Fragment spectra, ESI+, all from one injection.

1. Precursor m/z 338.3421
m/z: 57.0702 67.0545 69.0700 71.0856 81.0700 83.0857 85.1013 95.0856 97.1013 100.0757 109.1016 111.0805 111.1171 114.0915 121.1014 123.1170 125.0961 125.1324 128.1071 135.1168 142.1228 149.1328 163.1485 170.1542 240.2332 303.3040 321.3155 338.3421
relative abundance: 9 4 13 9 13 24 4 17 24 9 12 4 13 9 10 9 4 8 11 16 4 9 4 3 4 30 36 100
FA 22:1 amide, C22H43NO, [M+H]+ (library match).
Peak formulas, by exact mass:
- 338.3421 C22H44NO+ (precursor)
- 321.3155 C22H41O+ (NH3 lost)
- 303.3040 C22H39+ (H2O + NH3 lost)
- 170.1542 C10H20NO+
- 163.1485 C12H19+
- 149.1328 C11H17+
- 142.1228 C8H16NO+
- 135.1168 C10H15+
- 128.1071 C7H14NO+
- 125.1324 C9H17+
- 125.0961 C8H13O+
- 123.1170 C9H15+
- 121.1014 C9H13+
- 114.0915 C6H12NO+
- 111.1171 C8H15+
- 111.0805 C7H11O+
- 109.1016 C8H13+
- 100.0757 C5H10NO+
- 97.1013 C7H13+
- 95.0856 C7H11+
- 85.1013 C6H13+
- 83.0857 C6H11+
- 81.0700 C6H9+
- 71.0856 C5H11+
- 69.0700 C5H9+
- 67.0545 C5H7+
- 57.0702 C4H9+

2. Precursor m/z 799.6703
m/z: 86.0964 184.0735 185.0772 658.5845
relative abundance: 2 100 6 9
sphingomyelin; SM 41:2;O2; C46H91N2O6P; [M+H]+. Only the total of carbons and double bonds is known.
Peak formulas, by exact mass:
- 184.0735 C5H15NO4P+

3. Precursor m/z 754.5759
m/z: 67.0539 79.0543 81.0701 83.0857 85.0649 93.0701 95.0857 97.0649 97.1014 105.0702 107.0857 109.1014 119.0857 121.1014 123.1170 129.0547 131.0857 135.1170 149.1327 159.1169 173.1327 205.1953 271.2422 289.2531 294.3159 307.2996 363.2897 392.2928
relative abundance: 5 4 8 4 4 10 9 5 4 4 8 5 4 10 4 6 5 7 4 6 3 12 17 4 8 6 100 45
The ion is C43H81NO7P+. Confidence 1.00.
Peak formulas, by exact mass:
- 392.2928 C20H43NO4P+
- 363.2897 C23H39O3+
- 307.2996 C21H39O+
- 294.3159 C20H40N+
- 271.2422 C20H31+
- 205.1953 C15H25+
- 159.1169 C12H15+
- 135.1170 C10H15+
- 131.0857 C10H11+
- 129.0547 C6H9O3+
- 121.1014 C9H13+
- 119.0857 C9H11+
- 109.1014 C8H13+
- 107.0857 C8H11+
- 97.0649 C6H9O+
- 95.0857 C7H11+
- 93.0701 C7H9+
- 83.0857 C6H11+
- 81.0701 C6H9+
- 79.0543 C6H7+
- 67.0539 C5H7+

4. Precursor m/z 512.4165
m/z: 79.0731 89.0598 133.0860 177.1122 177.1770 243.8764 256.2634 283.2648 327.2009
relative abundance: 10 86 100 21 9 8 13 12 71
C26H58NO8+; most likely C26H54O8 as [M+NH4]+. No structure assigned. Confidence 0.94.
Peak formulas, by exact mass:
- 327.2009 C14H31O8+
- 256.2634 C16H34NO+
- 177.1122 C8H17O4+
- 133.0860 C6H13O3+
- 89.0598 C4H9O2+
Structure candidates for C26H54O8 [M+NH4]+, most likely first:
- Dodecylheptaglycol, CCCCCCCCCCCCOCCOCCOCCOCCOCCOCCOCCO: 0.30
- CCCCCCCCCCC(C)OCCOCCOCCOCCOCCOCCOCCO (in silico): 0.05
- none of these: 0.65

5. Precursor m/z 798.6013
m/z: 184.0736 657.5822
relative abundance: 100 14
The ion is C45H85NO8P+. Confidence 0.99.
Peak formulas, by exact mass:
- 657.5822 C43H77O4+
- 184.0736 C5H15NO4P+

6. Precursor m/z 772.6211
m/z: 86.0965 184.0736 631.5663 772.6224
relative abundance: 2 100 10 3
Lipid PC O-36:2 (C44H86NO7P, [M+H]+); chains and positions are not fixed. Confidence 0.99.
Peak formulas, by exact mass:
- 772.6224 C44H87NO7P+ (precursor)
- 631.5663 C41H75O4+
- 184.0736 C5H15NO4P+

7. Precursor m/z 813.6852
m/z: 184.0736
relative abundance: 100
C47H94N2O6P+; most likely C47H93N2O6P as [M+H]+. No structure assigned. Confidence 1.00.
Peak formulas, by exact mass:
- 184.0736 C5H15NO4P+

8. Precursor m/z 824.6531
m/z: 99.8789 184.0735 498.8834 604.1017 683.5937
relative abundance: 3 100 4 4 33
Level 3: PC O-40:4 | C48H90NO7P | [M+H]+.
Peak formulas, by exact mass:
- 184.0735 C5H15NO4P+

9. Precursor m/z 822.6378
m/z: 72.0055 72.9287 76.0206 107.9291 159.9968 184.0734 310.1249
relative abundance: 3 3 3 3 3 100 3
Level 3: PC O-40:5 | C48H88NO7P | [M+H]+.
Peak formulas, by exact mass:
- 184.0734 C5H15NO4P+

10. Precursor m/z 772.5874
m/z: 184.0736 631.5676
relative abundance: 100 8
The ion is C43H83NO8P+. Class: Glycerophospholipids. Confidence 1.00.
Peak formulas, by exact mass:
- 631.5676 C41H75O4+
- 184.0736 C5H15NO4P+

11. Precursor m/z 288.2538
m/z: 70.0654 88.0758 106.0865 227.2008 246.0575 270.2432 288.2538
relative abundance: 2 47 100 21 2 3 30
[M+H]+, C16H33NO3, CCCCCCCCCCCC(=O)N(CCO)CCO, Lauryl diethanolamide [level 2] Branching and double-bond position are not determined by this spectrum. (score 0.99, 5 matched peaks).
Peak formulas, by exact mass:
- 288.2538 C16H34NO3+ (precursor)
- 270.2432 C16H32NO2+ (H2O lost)
- 227.2008 C14H27O2+ (C2H7NO lost)
- 106.0865 C4H12NO2+
- 88.0758 C4H10NO+
- 70.0654 C4H8N+

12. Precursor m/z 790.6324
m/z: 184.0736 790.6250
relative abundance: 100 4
The ion is C44H89NO8P+. Confidence 1.00.
Peak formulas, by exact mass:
- 790.6250 C44H89NO8P+ (precursor)
- 184.0736 C5H15NO4P+

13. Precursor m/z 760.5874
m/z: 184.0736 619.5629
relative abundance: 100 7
The ion is C42H83NO8P+. Class: Glycerophospholipids. Confidence 0.98.
Peak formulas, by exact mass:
- 184.0736 C5H15NO4P+

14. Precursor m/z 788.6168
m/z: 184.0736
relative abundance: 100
Lipid: PC 36:1 (C44H86NO8P, [M+H]+).
Peak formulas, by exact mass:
- 184.0736 C5H15NO4P+

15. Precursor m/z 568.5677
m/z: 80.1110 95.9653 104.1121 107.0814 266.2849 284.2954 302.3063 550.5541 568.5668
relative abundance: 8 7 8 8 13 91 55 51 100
Lipid Cer 36:0;O2 (C36H73NO3, [M+H]+); chains and positions are not fixed. Confidence 0.91.
Peak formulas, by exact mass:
- 568.5668 C36H74NO3+ (precursor)
- 550.5541 C36H72NO2+ (H2O lost)
- 302.3063 C18H40NO2+
- 284.2954 C18H38NO+
- 266.2849 C18H36N+

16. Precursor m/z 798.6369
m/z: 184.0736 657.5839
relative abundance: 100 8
C46H89NO7P+; most likely C46H88NO7P as [M+H]+. No structure assigned. Class: Glycerophospholipids. Confidence 0.99.
Peak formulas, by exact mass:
- 657.5839 C43H77O4+
- 184.0736 C5H15NO4P+

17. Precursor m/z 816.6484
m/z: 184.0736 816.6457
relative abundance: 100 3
C46H91NO8P+; most likely C46H90NO8P as [M+H]+. No structure assigned. Class: Glycerophospholipids. Confidence 1.00.
Peak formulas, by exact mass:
- 816.6457 C46H91NO8P+ (precursor)
- 184.0736 C5H15NO4P+

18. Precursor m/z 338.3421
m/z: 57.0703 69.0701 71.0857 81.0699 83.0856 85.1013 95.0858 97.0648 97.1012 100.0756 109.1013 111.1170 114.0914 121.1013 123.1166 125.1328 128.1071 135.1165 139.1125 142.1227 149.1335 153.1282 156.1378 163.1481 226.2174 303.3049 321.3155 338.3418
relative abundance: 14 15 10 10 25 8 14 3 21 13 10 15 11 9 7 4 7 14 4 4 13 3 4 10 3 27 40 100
[M+H]+ of FA 22:1 amide, C22H43NO; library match, given at the level the spectrum supports.
Peak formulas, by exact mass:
- 338.3418 C22H44NO+ (precursor)
- 321.3155 C22H41O+ (NH3 lost)
- 303.3049 C22H39+ (H2O + NH3 lost)
- 226.2174 C14H28NO+
- 163.1481 C12H19+
- 156.1378 C9H18NO+
- 149.1335 C11H17+
- 142.1227 C8H16NO+
- 139.1125 C9H15O+
- 135.1165 C10H15+
- 128.1071 C7H14NO+
- 125.1328 C9H17+
- 123.1166 C9H15+
- 121.1013 C9H13+
- 114.0914 C6H12NO+
- 111.1170 C8H15+
- 109.1013 C8H13+
- 100.0756 C5H10NO+
- 97.1012 C7H13+
- 97.0648 C6H9O+
- 95.0858 C7H11+
- 85.1013 C6H13+
- 83.0856 C6H11+
- 81.0699 C6H9+
- 71.0857 C5H11+
- 69.0701 C5H9+
- 57.0703 C4H9+

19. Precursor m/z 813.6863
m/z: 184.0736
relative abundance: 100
C47H94N2O6P+; most likely C47H93N2O6P as [M+H]+. No structure assigned. Confidence 0.97.
Peak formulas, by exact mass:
- 184.0736 C5H15NO4P+

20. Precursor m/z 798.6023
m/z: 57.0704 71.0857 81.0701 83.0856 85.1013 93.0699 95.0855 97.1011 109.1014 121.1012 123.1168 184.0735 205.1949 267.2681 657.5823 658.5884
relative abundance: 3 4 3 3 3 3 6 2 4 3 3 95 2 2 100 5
The ion is C45H85NO8P+. Class: Glycerophospholipids. Confidence 1.00.
Peak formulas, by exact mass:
- 657.5823 C43H77O4+
- 184.0735 C5H15NO4P+
- 95.0855 C7H11+

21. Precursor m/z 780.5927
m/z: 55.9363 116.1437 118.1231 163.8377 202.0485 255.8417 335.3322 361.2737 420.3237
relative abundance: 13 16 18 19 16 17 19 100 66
The ion is C45H83NO7P+. Confidence 0.99.
Peak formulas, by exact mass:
- 420.3237 C22H47NO4P+
- 361.2737 C23H37O3+
- 335.3322 C23H43O+
- 202.0485 C4H13NO6P+
- 118.1231 C6H16NO+
- 116.1437 C7H18N+

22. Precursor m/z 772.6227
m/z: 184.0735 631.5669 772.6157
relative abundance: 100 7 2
ether phosphatidylcholine; PC O-36:2; C44H86NO7P; [M+H]+. Sum composition; the individual chains are not resolved.
Peak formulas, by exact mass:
- 772.6157 C44H87NO7P+ (precursor)
- 631.5669 C41H75O4+
- 184.0735 C5H15NO4P+

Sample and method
Species: Homo sapiens
Instrument: Thermo Q Exactive Orbitrap
Study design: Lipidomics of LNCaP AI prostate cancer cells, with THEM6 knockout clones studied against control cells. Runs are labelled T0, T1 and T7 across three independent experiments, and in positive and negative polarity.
Strain: LNCaP AI
Extract: butanol-methanol (1:1)
Material: LNCaP AI cells
Method: positive polarity, reversed-phase C18
Sample: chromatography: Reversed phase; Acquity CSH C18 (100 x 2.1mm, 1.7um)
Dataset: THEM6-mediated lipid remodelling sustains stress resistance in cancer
